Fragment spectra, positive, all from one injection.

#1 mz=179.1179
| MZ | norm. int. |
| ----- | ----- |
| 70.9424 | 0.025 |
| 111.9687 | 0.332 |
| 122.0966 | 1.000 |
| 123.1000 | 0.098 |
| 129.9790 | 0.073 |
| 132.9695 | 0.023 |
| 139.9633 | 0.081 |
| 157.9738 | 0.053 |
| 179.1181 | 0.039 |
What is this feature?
The ion is C10H15N2O+. RT 65 s.
Peak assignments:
  179.1181 = C10H15N2O+ (precursor)
  122.0966 = C8H12N+ (loss of C2H3NO)

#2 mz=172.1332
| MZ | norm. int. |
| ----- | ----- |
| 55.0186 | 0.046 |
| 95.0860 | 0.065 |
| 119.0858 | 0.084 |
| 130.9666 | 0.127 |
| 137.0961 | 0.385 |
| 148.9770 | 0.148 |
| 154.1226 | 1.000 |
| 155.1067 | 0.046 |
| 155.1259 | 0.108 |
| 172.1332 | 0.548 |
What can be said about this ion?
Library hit: gabapentin; C9H17NO2; [M+H]+; NCC1(CC(=O)O)CCCCC1. RT 69 s.
Peak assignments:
  172.1332 = C9H18NO2+ (precursor)
  155.1067 = C9H15O2+ (loss of NH3)
  154.1226 = C9H16NO+ (loss of H2O)
  137.0961 = C9H13O+ (loss of H2O + NH3)
  119.0858 = C9H11+ (loss of 2 H2O + NH3)
  95.0860 = C7H11+ (loss of C2H7NO2)
  55.0186 = C3H3O+

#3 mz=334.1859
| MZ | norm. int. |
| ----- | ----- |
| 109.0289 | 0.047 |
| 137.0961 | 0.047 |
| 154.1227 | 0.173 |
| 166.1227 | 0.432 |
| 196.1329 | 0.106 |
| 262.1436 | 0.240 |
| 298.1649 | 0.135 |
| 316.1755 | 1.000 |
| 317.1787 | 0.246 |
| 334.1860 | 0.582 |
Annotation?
Likely formula C15H27NO7 ([M+H]+, ion C15H28NO7+). RT 71 s.
Peak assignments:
  334.1860 = C15H28NO7+ (precursor)
  316.1755 = C15H26NO6+ (loss of H2O)
  298.1649 = C15H24NO5+ (loss of 2 H2O)
  262.1436 = C15H20NO3+ (loss of H8O4)
  196.1329 = C11H18NO2+
  166.1227 = C10H16NO+
  154.1227 = C9H16NO+
  137.0961 = C9H13O+
  109.0289 = C6H5O2+

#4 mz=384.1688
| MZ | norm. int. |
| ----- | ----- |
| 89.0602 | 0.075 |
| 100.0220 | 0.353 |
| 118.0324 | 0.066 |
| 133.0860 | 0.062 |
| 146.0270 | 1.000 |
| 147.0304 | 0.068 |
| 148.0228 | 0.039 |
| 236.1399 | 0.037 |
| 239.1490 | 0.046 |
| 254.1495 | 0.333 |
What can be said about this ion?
Likely formula C15H29NO8S ([M+H]+, ion C15H30NO8S+). Likely class: Carboxylic acids and derivatives. RT 120 s.
Peak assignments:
  239.1490 = C10H23O6+
  146.0270 = C5H8NO2S+
  133.0860 = C6H13O3+
  118.0324 = C4H8NOS+
  100.0220 = C4H6NS+
  89.0602 = C4H9O2+
Chance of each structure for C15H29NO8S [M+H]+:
  O=C(O)C1CSC(COCCOCCOCCOCCOCCO)N1 (in silico) (0.21)
  something else (0.79)

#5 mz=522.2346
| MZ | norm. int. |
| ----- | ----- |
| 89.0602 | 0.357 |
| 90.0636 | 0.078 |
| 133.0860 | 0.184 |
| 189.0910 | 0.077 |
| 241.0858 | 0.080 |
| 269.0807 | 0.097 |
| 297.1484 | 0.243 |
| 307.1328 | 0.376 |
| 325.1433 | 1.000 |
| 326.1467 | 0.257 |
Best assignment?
Likely formula C26H32O10 ([M+NH4]+, ion C26H36NO10+). RT 159 s.
Peak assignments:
  325.1433 = C20H21O4+
  297.1484 = C19H21O3+
  269.0807 = C16H13O4+
  241.0858 = C15H13O3+
  189.0910 = C12H13O2+
  133.0860 = C6H13O3+
  89.0602 = C4H9O2+

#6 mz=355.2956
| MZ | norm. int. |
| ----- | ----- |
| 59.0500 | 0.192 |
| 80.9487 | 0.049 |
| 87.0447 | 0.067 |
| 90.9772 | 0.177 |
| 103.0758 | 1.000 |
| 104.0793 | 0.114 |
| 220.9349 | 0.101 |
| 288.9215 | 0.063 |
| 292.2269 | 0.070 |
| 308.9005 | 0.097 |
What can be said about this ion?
The ion is C20H39N2O3+. This ion alone may not settle the call. RT 298 s.
Peak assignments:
  292.2269 = C18H30NO2+ (loss of C2H9NO)
  103.0758 = C5H11O2+
  87.0447 = C4H7O2+
  59.0500 = C3H7O+

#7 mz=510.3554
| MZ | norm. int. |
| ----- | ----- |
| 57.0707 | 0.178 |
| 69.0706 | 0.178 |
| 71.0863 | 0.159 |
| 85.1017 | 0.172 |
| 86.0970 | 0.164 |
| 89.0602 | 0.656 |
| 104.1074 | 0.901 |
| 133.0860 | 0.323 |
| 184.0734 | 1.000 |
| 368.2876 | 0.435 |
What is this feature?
[M+H]+ of LPC 17:0, C25H52NO7P (rule-based lipid annotation). RT 334 s.
Peak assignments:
  184.0734 = C5H15NO4P+
  104.1074 = C5H14NO+
  86.0970 = C5H12N+
  85.1017 = C6H13+
  71.0863 = C5H11+
  69.0706 = C5H9+
  57.0707 = C4H9+

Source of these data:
Sample origin: Homo sapiens
MS platform: Q Exactive
Study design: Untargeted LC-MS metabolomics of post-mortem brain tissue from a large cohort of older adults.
Material: brain tissue
Title: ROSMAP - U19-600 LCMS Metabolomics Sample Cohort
